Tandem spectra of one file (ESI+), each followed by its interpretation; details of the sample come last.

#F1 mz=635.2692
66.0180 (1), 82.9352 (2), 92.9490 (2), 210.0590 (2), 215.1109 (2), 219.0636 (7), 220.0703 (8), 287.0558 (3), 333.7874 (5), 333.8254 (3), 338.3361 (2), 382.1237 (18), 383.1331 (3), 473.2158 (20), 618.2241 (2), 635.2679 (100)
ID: Ion C30H44NaO13+, likely [M+Na]+ of C30H44O13; structure open. Confidence 0.94. Observed at 5.5 min.
Fragment ions: m/z 219.0636 C10H12NaO4+ | m/z 220.0703 C10H13NaO4+• | m/z 287.0558 C15H11O6+ | m/z 382.1237 C16H23NaO9+• | m/z 473.2158 C24H34NaO8+ | m/z 635.2679 C30H44NaO13+ (precursor)

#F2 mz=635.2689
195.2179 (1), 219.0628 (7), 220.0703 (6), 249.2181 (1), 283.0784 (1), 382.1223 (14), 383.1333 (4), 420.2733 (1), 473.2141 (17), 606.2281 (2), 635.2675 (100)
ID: Ion C30H44NaO13+, likely [M+Na]+ of C30H44O13; structure open. Confidence 0.96. Observed at 5.5 min.
Fragment ions: m/z 219.0628 C10H12NaO4+ | m/z 220.0703 C10H13NaO4+• | m/z 249.2181 C15H30NaO+ | m/z 283.0784 C11H16NaO7+ | m/z 382.1223 C16H23NaO9+• | m/z 473.2141 C24H34NaO8+ | m/z 635.2675 C30H44NaO13+ (precursor)

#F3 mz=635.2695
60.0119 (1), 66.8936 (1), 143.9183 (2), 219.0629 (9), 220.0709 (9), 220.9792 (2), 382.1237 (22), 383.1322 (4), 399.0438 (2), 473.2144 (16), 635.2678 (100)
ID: Ion C30H44NaO13+, likely [M+Na]+ of C30H44O13; structure open. Confidence 0.96. Observed at 5.6 min.
Fragment ions: m/z 219.0629 C10H12NaO4+ | m/z 220.0709 C10H13NaO4+• | m/z 382.1237 C16H23NaO9+• | m/z 473.2144 C24H34NaO8+ | m/z 635.2678 C30H44NaO13+ (precursor)

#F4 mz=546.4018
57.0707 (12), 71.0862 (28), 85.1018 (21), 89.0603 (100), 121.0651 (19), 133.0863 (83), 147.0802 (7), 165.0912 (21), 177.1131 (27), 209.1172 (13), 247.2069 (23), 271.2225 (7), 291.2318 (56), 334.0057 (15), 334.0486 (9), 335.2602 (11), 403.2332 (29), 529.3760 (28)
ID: Level 3: related to the [M+NH4]+ ion of Nonoxynol-9, CCCCCCCCCc1ccc(OCCOCCOCCOCCOCCOCCOCCOCCOCCO)cc1, with -C4H8O2 (-88.0524 Da). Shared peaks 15, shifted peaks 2. So [M+NH4]+ of C29H52O8. Treat the relationship as a lead only. Observed at 7.1 min.
Fragment ions: m/z 57.0707 C4H9+ | m/z 71.0862 C5H11+ | m/z 85.1018 C6H13+ | m/z 121.0651 C8H9O+ | m/z 147.0802 C10H11O+ | m/z 165.0912 C10H13O2+ | m/z 209.1172 C12H17O3+ | m/z 247.2069 C17H27O+ | m/z 291.2318 C19H31O2+ | m/z 403.2332 C20H35O8+ | m/z 529.3760 C29H53O8+ loss of NH3

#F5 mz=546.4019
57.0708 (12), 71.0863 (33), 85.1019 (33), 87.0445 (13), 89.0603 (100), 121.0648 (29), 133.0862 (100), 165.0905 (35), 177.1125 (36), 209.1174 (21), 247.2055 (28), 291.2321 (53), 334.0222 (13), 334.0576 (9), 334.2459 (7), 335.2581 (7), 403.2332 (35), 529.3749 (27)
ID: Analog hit: Nonoxynol-9 | CCCCCCCCCc1ccc(OCCOCCOCCOCCOCCOCCOCCOCCOCCO)cc1 | [M+NH4]+ | delta -88.0524 | -C4H8O2. (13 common, 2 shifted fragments) Formula C29H52O8, [M+NH4]+. Treat the relationship as a lead only. Observed at 7.1 min.
Fragment ions: m/z 57.0708 C4H9+ | m/z 71.0863 C5H11+ | m/z 85.1019 C6H13+ | m/z 87.0445 C4H7O2+ | m/z 121.0648 C8H9O+ | m/z 165.0905 C10H13O2+ | m/z 209.1174 C12H17O3+ | m/z 247.2055 C17H27O+ | m/z 291.2321 C19H31O2+ | m/z 403.2332 C20H35O8+ | m/z 529.3749 C29H53O8+ loss of NH3

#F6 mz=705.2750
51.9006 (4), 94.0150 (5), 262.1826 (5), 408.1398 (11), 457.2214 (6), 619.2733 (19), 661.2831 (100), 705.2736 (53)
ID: Best formula C38H34F2N8O4 as [M+H]+; not identified further. Observed at 6.2 min.
Fragment ions: m/z 457.2214 C28H27F2N4+ | m/z 661.2831 C37H35F2N8O2+ loss of CO2 | m/z 705.2736 C38H35F2N8O4+ (precursor)

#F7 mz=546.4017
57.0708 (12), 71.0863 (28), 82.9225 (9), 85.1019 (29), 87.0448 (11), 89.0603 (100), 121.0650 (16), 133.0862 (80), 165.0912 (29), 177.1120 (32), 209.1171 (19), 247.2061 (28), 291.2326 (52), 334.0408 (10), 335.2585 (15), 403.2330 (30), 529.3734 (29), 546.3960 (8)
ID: Ion formula C29H56NO8+; adduct and structure open. Class: Benzene and substituted derivatives. Confidence 1.00. Observed at 7.1 min.
Fragment ions: m/z 57.0708 C4H9+ | m/z 71.0863 C5H11+ | m/z 85.1019 C6H13+ | m/z 87.0448 C4H7O2+ | m/z 121.0650 C8H9O+ | m/z 165.0912 C10H13O2+ | m/z 209.1171 C12H17O3+ | m/z 247.2061 C17H27O+ | m/z 291.2326 C19H31O2+ | m/z 403.2330 C20H35O8+ | m/z 529.3734 C29H53O8+ loss of NH3 | m/z 546.3960 C29H56NO8+ (precursor)

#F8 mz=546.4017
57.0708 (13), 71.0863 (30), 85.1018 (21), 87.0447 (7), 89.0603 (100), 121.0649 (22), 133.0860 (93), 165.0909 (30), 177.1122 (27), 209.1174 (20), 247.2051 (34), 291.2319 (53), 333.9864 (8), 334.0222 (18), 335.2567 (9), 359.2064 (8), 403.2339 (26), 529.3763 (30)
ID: Level 3: related to the [M+NH4]+ ion of Nonoxynol-9, CCCCCCCCCc1ccc(OCCOCCOCCOCCOCCOCCOCCOCCOCCO)cc1, with -C4H8O2 (-88.0524 Da). 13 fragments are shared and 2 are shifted. So [M+NH4]+ of C29H52O8. The formula is firmer than the structure. Observed at 7.0 min.
Fragment ions: m/z 57.0708 C4H9+ | m/z 71.0863 C5H11+ | m/z 85.1018 C6H13+ | m/z 87.0447 C4H7O2+ | m/z 121.0649 C8H9O+ | m/z 165.0909 C10H13O2+ | m/z 209.1174 C12H17O3+ | m/z 247.2051 C17H27O+ | m/z 291.2319 C19H31O2+ | m/z 403.2339 C20H35O8+ | m/z 529.3763 C29H53O8+ loss of NH3

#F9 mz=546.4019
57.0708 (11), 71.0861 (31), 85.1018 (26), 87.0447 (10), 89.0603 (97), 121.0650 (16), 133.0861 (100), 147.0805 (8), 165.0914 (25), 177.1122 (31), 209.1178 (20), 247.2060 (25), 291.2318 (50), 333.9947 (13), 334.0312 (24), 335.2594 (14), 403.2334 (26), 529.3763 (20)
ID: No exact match. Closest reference: Nonoxynol-9, CCCCCCCCCc1ccc(OCCOCCOCCOCCOCCOCCOCCOCCOCCO)cc1 ([M+NH4]+ 634.4525), shifted by -88.0524 (-C4H8O2). 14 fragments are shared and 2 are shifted. That gives C29H52O8 ([M+NH4]+). Treat the relationship as a lead only. Observed at 7.0 min.
Fragment ions: m/z 57.0708 C4H9+ | m/z 71.0861 C5H11+ | m/z 85.1018 C6H13+ | m/z 87.0447 C4H7O2+ | m/z 121.0650 C8H9O+ | m/z 147.0805 C10H11O+ | m/z 165.0914 C10H13O2+ | m/z 209.1178 C12H17O3+ | m/z 247.2060 C17H27O+ | m/z 291.2318 C19H31O2+ | m/z 403.2334 C20H35O8+ | m/z 529.3763 C29H53O8+ loss of NH3

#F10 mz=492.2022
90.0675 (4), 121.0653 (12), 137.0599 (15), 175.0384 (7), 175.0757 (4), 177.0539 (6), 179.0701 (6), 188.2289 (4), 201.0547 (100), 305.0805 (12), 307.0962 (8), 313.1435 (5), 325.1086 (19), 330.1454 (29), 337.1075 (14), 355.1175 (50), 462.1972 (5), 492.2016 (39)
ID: Ion formula C28H30NO7+; adduct and structure open. Confidence 0.97. Observed at 6.0 min.
Fragment ions: m/z 121.0653 C8H9O+ | m/z 137.0599 C8H9O2+ | m/z 175.0384 C10H7O3+ | m/z 177.0539 C10H9O3+ | m/z 179.0701 C10H11O3+ | m/z 201.0547 C12H9O3+ | m/z 305.0805 C19H13O4+ | m/z 307.0962 C19H15O4+ | m/z 313.1435 C19H21O4+ | m/z 325.1086 C19H17O5+ | m/z 330.1454 C19H22O5+• | m/z 337.1075 C20H17O5+ | m/z 355.1175 C20H19O6+ | m/z 492.2016 C28H30NO7+ (precursor)

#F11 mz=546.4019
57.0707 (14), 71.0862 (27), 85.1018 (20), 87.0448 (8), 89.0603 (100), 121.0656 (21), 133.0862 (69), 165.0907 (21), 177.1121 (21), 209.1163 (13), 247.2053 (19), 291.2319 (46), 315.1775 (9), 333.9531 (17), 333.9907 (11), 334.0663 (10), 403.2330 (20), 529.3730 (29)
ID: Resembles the [M+NH4]+ spectrum of Nonoxynol-9 (CCCCCCCCCc1ccc(OCCOCCOCCOCCOCCOCCOCCOCCOCCO)cc1, m/z 634.4525); the precursor differs by -C4H8O2. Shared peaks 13, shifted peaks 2. Likely C29H52O8, observed as [M+NH4]+. The scaffold is a hypothesis. Observed at 7.0 min.
Fragment ions: m/z 57.0707 C4H9+ | m/z 71.0862 C5H11+ | m/z 85.1018 C6H13+ | m/z 87.0448 C4H7O2+ | m/z 121.0656 C8H9O+ | m/z 165.0907 C10H13O2+ | m/z 247.2053 C17H27O+ | m/z 291.2319 C19H31O2+ | m/z 403.2330 C20H35O8+ | m/z 529.3730 C29H53O8+ loss of NH3

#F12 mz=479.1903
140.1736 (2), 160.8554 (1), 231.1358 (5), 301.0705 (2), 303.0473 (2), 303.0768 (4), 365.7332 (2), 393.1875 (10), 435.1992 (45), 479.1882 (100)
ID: Ion C22H32NaO10+, likely [M+Na]+ of C22H32O10; structure open. Confidence 0.92. Observed at 5.3 min.
Fragment ions: m/z 231.1358 C13H20NaO2+ | m/z 303.0473 C13H12NaO7+ | m/z 393.1875 C19H30NaO7+ loss of C3H2O3 | m/z 435.1992 C21H32NaO8+ loss of CO2 | m/z 479.1882 C22H32NaO10+ (precursor)
Structure candidates for C22H32O10 [M+Na]+, most likely first: CC1=CC(=O)CC(C)(C)C1C=CC(C)OC1OC(COC(=O)CC(=O)O)C(O)C(O)C1O (in silico) (16%) | not listed (84%)

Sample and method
Organism or sample type: Hibiscus sabdariffa
Instrument: Orbitrap Fusion
Study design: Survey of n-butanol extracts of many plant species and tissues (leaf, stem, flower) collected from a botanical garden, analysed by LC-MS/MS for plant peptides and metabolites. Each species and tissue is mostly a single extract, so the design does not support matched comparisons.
Material: leaf
Setting: botanical garden, adult live plants
Study: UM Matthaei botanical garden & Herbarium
